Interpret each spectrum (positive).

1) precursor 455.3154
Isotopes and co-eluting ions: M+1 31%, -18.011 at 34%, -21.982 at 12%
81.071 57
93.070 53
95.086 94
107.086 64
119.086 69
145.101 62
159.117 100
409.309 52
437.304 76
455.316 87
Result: Ion formula C29H43O4+; adduct and structure open. Confidence 1.00. Retention 4.8 min. Energy setting: 40.
Assigned peaks: 81.071: C6H9+; 93.070: C7H9+; 95.086: C7H11+; 107.086: C8H11+; 119.086: C9H11+; 145.101: C11H13+; 159.117: C12H15+; 455.316: C29H43O4+ (precursor)

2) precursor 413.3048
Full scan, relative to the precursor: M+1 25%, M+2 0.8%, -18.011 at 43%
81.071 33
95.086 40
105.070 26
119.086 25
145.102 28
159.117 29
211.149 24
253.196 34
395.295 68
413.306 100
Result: Ion formula C27H41O3+; adduct and structure open. Confidence 1.00. Retention 4.8 min. Energy setting: 40.
Assigned peaks: 81.071: C6H9+; 95.086: C7H11+; 105.070: C8H9+; 119.086: C9H11+; 145.102: C11H13+; 159.117: C12H15+; 211.149: C16H19+; 253.196: C19H25+; 395.295: C27H39O2+ (H2O lost); 413.306: C27H41O3+ (precursor)

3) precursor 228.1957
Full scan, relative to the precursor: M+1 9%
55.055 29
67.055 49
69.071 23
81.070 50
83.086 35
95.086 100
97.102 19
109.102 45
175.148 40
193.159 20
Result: Ion formula C13H26NO2+; adduct and structure open. Confidence 1.00. Retention 4.8 min. Energy setting: 40.
Assigned peaks: 55.055: C4H7+; 67.055: C5H7+; 69.071: C5H9+; 81.070: C6H9+; 83.086: C6H11+; 95.086: C7H11+; 97.102: C7H13+; 109.102: C8H13+; 175.148: C13H19+ (2 H2O + NH3 lost); 193.159: C13H21O+ (H2O + NH3 lost)

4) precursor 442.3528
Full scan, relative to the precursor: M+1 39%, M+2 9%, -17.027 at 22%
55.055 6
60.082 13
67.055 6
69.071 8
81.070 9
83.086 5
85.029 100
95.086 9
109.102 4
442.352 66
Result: Lipid: CAR 18:1;O (C25H47NO5, [M+H]+). Retention 4.9 min. Energy setting: 40.
Assigned peaks: 55.055: C4H7+; 60.082: C3H10N+; 67.055: C5H7+; 69.071: C5H9+; 81.070: C6H9+; 83.086: C6H11+; 85.029: C4H5O2+; 95.086: C7H11+; 109.102: C8H13+; 442.352: C25H48NO5+ (precursor)

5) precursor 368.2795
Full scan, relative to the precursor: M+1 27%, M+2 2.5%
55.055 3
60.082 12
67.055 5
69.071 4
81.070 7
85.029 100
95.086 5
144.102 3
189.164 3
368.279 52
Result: acylcarnitine; CAR 14:2; C21H37NO4; [M+H]+. Retention 4.9 min. Energy setting: 40.
Assigned peaks: 60.082: C3H10N+; 67.055: C5H7+; 81.070: C6H9+; 85.029: C4H5O2+; 95.086: C7H11+; 368.279: C21H38NO4+ (precursor)

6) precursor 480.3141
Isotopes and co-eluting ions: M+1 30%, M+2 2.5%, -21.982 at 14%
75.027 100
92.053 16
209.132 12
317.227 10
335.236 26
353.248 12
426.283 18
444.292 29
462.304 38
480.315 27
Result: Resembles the [M+H]+ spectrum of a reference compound (CSCCNC1CCC2(C)C(C1)CC(O)C1C2CC(O)C2(C)C(C(C)CCC(=O)O)CCC12, m/z 482.3299); the precursor differs by -H2. Ion C27H46NO4S+, neutral C27H45NO4S. Reads as two fewer hydrogens (one more ring or double bond). Treat the relationship as a lead only. Retention 4.9 min. Energy setting: 40.
Assigned peaks: 75.027: C3H7S+; 92.053: C3H10NS+; 209.132: C16H17+; 317.227: C24H29+; 353.248: C24H33O2+; 462.304: C27H44NO3S+ (H2O lost); 480.315: C27H46NO4S+ (precursor)

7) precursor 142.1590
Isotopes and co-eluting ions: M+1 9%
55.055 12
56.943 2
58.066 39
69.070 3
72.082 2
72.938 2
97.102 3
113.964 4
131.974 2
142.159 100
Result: Ion formula C9H20N+; adduct and structure open. Confidence 0.99. Retention 4.9 min. Energy setting: 40.
Assigned peaks: 55.055: C4H7+ (C5H13N lost); 58.066: C3H8N+ (C6H12 lost); 69.070: C5H9+ (C4H11N lost); 72.082: C4H10N+ (C5H10 lost); 97.102: C7H13+ (C2H7N lost); 142.159: C9H20N+ (precursor)

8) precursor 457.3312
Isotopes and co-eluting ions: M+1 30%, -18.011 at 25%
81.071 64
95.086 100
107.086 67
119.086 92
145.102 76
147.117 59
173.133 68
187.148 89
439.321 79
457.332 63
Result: Ion formula C29H45O4+; adduct and structure open. Likely class: Prenol lipids. Confidence 1.00. Retention 4.9 min. Energy setting: 40.
Ranked candidates for C29H44O4 [M+H]+: 30-Norhederagenin, C=C1CCC2(C(=O)O)CCC3(C)C(=CCC4C5(C)CCC(O)C(C)(CO)C5CCC43C)C2C1, p=0.13; CC1=C2C3=CCC4C5(C)CC(O)C(O)C(C)C5CCC4(C)C3(C)CCC2(C(=O)O)CCC1C, p=0.05; something else, p=0.82
Assigned peaks: 81.071: C6H9+; 95.086: C7H11+; 107.086: C8H11+; 119.086: C9H11+; 145.102: C11H13+; 147.117: C11H15+; 173.133: C13H17+; 439.321: C29H43O3+ (H2O lost); 457.332: C29H45O4+ (precursor)

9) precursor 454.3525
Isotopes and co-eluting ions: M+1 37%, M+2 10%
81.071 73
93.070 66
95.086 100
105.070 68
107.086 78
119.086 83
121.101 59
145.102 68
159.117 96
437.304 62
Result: Ion formula C26H48NO5+; adduct and structure open. Confidence 1.00. Retention 5.0 min. Energy setting: 40.
Assigned peaks: 81.071: C6H9+; 93.070: C7H9+; 95.086: C7H11+; 105.070: C8H9+; 107.086: C8H11+; 119.086: C9H11+; 121.101: C9H13+; 145.102: C11H13+; 159.117: C12H15+

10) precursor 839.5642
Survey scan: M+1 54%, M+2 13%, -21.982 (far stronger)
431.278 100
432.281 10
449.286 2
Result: Ion formula C48H80NaO10+; adduct and structure open. Confidence 0.99. Retention 5.0 min. Energy setting: 40.
Assigned peaks: 431.278: C24H40NaO5+

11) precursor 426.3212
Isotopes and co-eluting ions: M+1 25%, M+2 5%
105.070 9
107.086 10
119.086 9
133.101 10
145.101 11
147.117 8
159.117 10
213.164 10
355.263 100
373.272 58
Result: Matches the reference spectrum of cholic acid. Formula C24H40O5, ion [M+NH4]+, structure CC(CCC(=O)O)C1CCC2C3C(O)CC4CC(O)CCC4(C)C3CC(O)C12C. Class: Lipids and lipid-like molecules / Steroids and steroid derivatives. Retention 5.0 min. Energy setting: 40.
Assigned peaks: 105.070: C8H9+; 107.086: C8H11+; 119.086: C9H11+; 133.101: C10H13+; 145.101: C11H13+; 147.117: C11H15+; 159.117: C12H15+; 213.164: C16H21+; 355.263: C24H35O2+ (H9NO3 lost)

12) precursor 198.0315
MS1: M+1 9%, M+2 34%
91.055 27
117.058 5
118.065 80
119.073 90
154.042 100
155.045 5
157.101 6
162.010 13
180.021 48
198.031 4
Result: Ion formula C9H9ClNO2+; adduct and structure open. Confidence 0.99. Retention 5.1 min. Energy setting: 40.
Assigned peaks: 91.055: C7H7+; 118.065: C8H8N+ (CHClO2 lost); 119.073: C8H9N+•; 154.042: C8H9ClN+ (CO2 lost); 162.010: C9H5ClN+ (2 H2O lost); 180.021: C9H7ClNO+ (H2O lost); 198.031: C9H9ClNO2+ (precursor)

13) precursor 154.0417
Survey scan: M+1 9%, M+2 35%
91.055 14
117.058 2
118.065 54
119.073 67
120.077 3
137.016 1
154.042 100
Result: Ion formula C8H9ClN+; adduct and structure open. Confidence 0.99. Retention 5.1 min. Energy setting: 40.
Assigned peaks: 91.055: C7H7+ (CH2ClN lost); 118.065: C8H8N+ (HCl lost); 119.073: C8H9N+•; 154.042: C8H9ClN+ (precursor)

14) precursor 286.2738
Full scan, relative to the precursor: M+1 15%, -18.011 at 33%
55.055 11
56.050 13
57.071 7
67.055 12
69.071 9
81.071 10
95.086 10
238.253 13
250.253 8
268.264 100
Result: C17H36NO2+; most likely C17H35NO2 as [M+H]+. No structure assigned. Likely class: Organooxygen compounds. Confidence 0.95. Retention 5.1 min. Energy setting: 40.
Assigned peaks: 55.055: C4H7+; 56.050: C3H6N+; 57.071: C4H9+; 67.055: C5H7+; 69.071: C5H9+; 81.071: C6H9+; 95.086: C7H11+; 238.253: C16H32N+ (CH4O2 lost); 250.253: C17H32N+ (2 H2O lost); 268.264: C17H34NO+ (H2O lost)

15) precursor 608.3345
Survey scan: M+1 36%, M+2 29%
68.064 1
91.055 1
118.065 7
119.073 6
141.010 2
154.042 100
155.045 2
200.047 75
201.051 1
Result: Not annotated. Retention 5.1 min. Energy setting: 40.

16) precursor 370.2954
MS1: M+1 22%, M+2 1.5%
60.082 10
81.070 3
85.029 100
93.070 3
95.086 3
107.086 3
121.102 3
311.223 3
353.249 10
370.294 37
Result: CAR 14:1, C21H39NO4, [M+H]+; acylcarnitine by its class-specific fragments. Retention 5.1 min. Energy setting: 40.
Assigned peaks: 60.082: C3H10N+; 85.029: C4H5O2+; 370.294: C21H40NO4+ (precursor)

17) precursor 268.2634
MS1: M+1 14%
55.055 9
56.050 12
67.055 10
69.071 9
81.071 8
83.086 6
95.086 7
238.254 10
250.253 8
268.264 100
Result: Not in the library, but it fragments like SPB 17:1;O2 offset by -18.0106 = -H2O. That gives C17H34NO+. Probably water lost: an anhydro form, or an in-source dehydration ion of the same compound; the site is not known. May be an in-source fragment of scan 14. Retention 5.1 min. Energy setting: 40.
Assigned peaks: 55.055: C4H7+; 56.050: C3H6N+; 67.055: C5H7+; 69.071: C5H9+; 81.071: C6H9+; 83.086: C6H11+; 95.086: C7H11+; 238.254: C16H32N+ (CH2O lost); 250.253: C17H32N+ (H2O lost); 268.264: C17H34NO+ (precursor)

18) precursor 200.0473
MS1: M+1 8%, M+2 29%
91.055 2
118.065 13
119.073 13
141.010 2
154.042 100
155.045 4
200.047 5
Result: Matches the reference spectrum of Fenclonine. Formula C9H10ClNO2, ion [M+H]+, structure NC(Cc1ccc(Cl)cc1)C(=O)O. Possibly an in-source product of scan 15. Retention 5.2 min. Energy setting: 40.
Assigned peaks: 118.065: C8H8N+ (CH3ClO2 lost); 119.073: C8H9N+•; 141.010: C7H6ClO+ (C2H5NO lost); 154.042: C8H9ClN+ (CH2O2 lost); 200.047: C9H11ClNO2+ (precursor)

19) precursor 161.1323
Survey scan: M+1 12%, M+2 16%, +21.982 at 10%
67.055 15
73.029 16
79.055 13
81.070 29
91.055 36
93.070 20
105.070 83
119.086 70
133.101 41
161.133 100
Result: Ion formula C12H17+; adduct and structure open. Confidence 0.99. Retention 5.2 min. Energy setting: 40.
Assigned peaks: 67.055: C5H7+ (C7H10 lost); 79.055: C6H7+ (C6H10 lost); 81.070: C6H9+ (C6H8 lost); 91.055: C7H7+ (C5H10 lost); 93.070: C7H9+ (C5H8 lost); 105.070: C8H9+ (C4H8 lost); 119.086: C9H11+ (C3H6 lost); 133.101: C10H13+ (C2H4 lost); 161.133: C12H17+ (precursor)

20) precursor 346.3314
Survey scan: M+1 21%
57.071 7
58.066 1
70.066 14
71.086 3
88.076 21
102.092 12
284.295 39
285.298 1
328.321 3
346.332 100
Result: Ion formula C20H44NO3+; adduct and structure open. Confidence 1.00. Retention 5.2 min. Energy setting: 40.
Assigned peaks: 57.071: C4H9+; 70.066: C4H8N+; 71.086: C5H11+; 88.076: C4H10NO+; 102.092: C5H12NO+; 284.295: C18H38NO+ (C2H6O2 lost); 328.321: C20H42NO2+ (H2O lost); 346.332: C20H44NO3+ (precursor)

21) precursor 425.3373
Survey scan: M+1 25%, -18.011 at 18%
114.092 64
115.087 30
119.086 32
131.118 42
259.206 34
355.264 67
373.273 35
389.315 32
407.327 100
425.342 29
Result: Best ion formula, uncertain: C24H45N2O4+. Confidence 0.77. Retention 5.2 min. Energy setting: 40.
Assigned peaks: 114.092: C6H12NO+; 115.087: C5H11N2O+; 119.086: C9H11+; 131.118: C6H15N2O+; 407.327: C24H43N2O3+ (H2O lost); 425.342: C24H45N2O4+ (precursor)

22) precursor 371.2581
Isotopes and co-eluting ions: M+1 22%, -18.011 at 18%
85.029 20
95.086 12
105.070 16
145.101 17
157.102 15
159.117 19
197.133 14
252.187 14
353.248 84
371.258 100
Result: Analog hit: Cygnocholic acid | CC(CCC(=O)O)C1CC(O)C2C3C(O)CC4CC(O)CCC4(C)C3CCC12C | [M+H-2H2O]+ | delta -2.0157 | -H2. Ion formula C24H35O3+. Treat the relationship as a lead only. Retention 5.2 min. Energy setting: 40.
Assigned peaks: 95.086: C7H11+; 105.070: C8H9+; 145.101: C11H13+; 157.102: C12H13+; 159.117: C12H15+; 197.133: C15H17+; 252.187: C19H24+•; 353.248: C24H33O2+ (H2O lost); 371.258: C24H35O3+ (precursor)

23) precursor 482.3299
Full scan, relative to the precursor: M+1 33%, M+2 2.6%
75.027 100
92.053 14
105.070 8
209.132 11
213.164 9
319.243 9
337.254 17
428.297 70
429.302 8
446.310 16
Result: C27H48NO4S+; most likely C27H47NO4S as [M+H]+. No structure assigned. Confidence 0.99. Retention 5.2 min. Energy setting: 40.
Ranked candidates for C27H47NO4S [M+H]+: CSCCNC(=O)CCC(C)C1CCC2C3C(O)CC4CC(O)CCC4(C)C3CC(O)C12C, p=0.45; CSCCNC(=O)CCC(C)C1CCC2C3C(O)C(O)C4CC(O)CCC4(C)C3CCC12C, p=0.14; CSCCNC(=O)CCC(C)C1C(O)CC2C3C(O)CC4CC(O)CCC4(C)C3CCC21C (in silico), p=0.03; something else, p=0.38
Assigned peaks: 75.027: C3H7S+; 92.053: C3H10NS+; 105.070: C8H9+; 209.132: C16H17+; 213.164: C16H21+; 319.243: C24H31+; 337.254: C24H33O+; 446.310: C27H44NO2S+ (2 H2O lost)

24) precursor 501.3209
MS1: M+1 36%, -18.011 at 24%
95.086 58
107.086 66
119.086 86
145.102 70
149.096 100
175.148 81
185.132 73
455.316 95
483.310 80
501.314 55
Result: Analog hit: 9-acetyl-17-hydroxy-10,14-dimethyl-20-oxahexacyclo[11.9.0.0<2,10>.0<4,9>.0<14, 19>.0<19,21>]docosane | CC(=O)C12CCCCC1CC1C3CC4OC45CC(O)CCC5(C)C3CCC12C | [M+H-H2O]+ | delta +132.0423 | +C5H8O4. That gives C30H45O6+. The formula is firmer than the structure. Retention 5.3 min. Energy setting: 40.
Assigned peaks: 95.086: C7H11+; 107.086: C8H11+; 119.086: C9H11+; 145.102: C11H13+; 175.148: C13H19+; 185.132: C14H17+; 483.310: C30H43O5+ (H2O lost)

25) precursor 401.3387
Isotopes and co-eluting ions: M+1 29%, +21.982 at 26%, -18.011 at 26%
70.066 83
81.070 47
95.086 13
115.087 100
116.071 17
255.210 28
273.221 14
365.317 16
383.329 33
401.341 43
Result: Formula only (level 4): ion C22H45N2O4+; adduct uncertain. Retention 5.3 min. Energy setting: 40.
Assigned peaks: 70.066: C4H8N+; 81.070: C6H9+; 95.086: C7H11+; 115.087: C5H11N2O+; 116.071: C5H10NO2+; 365.317: C22H41N2O2+ (2 H2O lost); 383.329: C22H43N2O3+ (H2O lost); 401.341: C22H45N2O4+ (precursor)

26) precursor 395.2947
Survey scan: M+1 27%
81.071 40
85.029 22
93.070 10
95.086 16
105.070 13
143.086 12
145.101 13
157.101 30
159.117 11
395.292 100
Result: No confident match or formula. Retention 5.4 min. Energy setting: 40.

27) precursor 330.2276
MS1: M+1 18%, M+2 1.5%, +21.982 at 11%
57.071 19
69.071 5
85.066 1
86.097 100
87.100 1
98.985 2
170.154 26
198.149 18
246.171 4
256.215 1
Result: C17H32NO5+; most likely C17H31NO5 as [M+H]+. No structure assigned. Likely class: Carboxylic acids and derivatives. Confidence 0.97. Retention 5.4 min. Energy setting: 40.
Assigned peaks: 57.071: C4H9+; 69.071: C5H9+; 86.097: C5H12N+; 170.154: C10H20NO+; 198.149: C11H20NO2+

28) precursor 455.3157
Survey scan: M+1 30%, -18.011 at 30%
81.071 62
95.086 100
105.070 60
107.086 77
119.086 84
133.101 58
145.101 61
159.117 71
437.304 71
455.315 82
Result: Level 3: related to the [M+H-H2O]+ ion of Asiatic Acid, CC1CCC2(C(=O)O)CCC3(C)C(=CCC4C5(C)CC(O)C(O)C(C)(CO)C5CCC43C)C2C1C, with -CH4 (-16.0313 Da). That gives C29H43O4+. The link is tentative. Retention 5.4 min. Energy setting: 40.
Assigned peaks: 81.071: C6H9+; 95.086: C7H11+; 105.070: C8H9+; 107.086: C8H11+; 119.086: C9H11+; 133.101: C10H13+; 145.101: C11H13+; 159.117: C12H15+; 455.315: C29H43O4+ (precursor)

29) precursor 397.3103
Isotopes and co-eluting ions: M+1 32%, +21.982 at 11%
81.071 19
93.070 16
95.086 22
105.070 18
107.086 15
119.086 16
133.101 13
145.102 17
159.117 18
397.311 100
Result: Ion formula C27H41O2+; adduct and structure open. Likely class: Steroids and steroid derivatives. Confidence 1.00. Retention 5.5 min. Energy setting: 40.
Assigned peaks: 81.071: C6H9+; 93.070: C7H9+; 95.086: C7H11+; 105.070: C8H9+; 107.086: C8H11+; 119.086: C9H11+; 133.101: C10H13+; 145.102: C11H13+; 159.117: C12H15+; 397.311: C27H41O2+ (precursor)

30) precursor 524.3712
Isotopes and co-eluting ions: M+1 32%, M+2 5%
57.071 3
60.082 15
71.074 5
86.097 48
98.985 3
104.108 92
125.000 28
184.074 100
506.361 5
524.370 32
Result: Fragments are those of a lysophosphatidylcholine. Mass fits LPC 18:0, C26H54NO7P, as [M+H]+. Retention 5.5 min. Energy setting: 40.
Assigned peaks: 60.082: C3H10N+; 86.097: C5H12N+; 104.108: C5H14NO+; 125.000: C2H6O4P+; 184.074: C5H15NO4P+; 506.361: C26H53NO6P+ (H2O lost); 524.370: C26H55NO7P+ (precursor)

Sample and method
Organism or sample type: Mus musculus
Instrument: ABI Sciex 5600 TripleTOF
Study design: Ovariectomized mice were given irisin or saline, with sham-operated mice as controls, to test effects on bone repair and gut protection. Fecal metabolomics was run on mice.
Treatment: ovariectomy plus saline injection
Material: Feces
Run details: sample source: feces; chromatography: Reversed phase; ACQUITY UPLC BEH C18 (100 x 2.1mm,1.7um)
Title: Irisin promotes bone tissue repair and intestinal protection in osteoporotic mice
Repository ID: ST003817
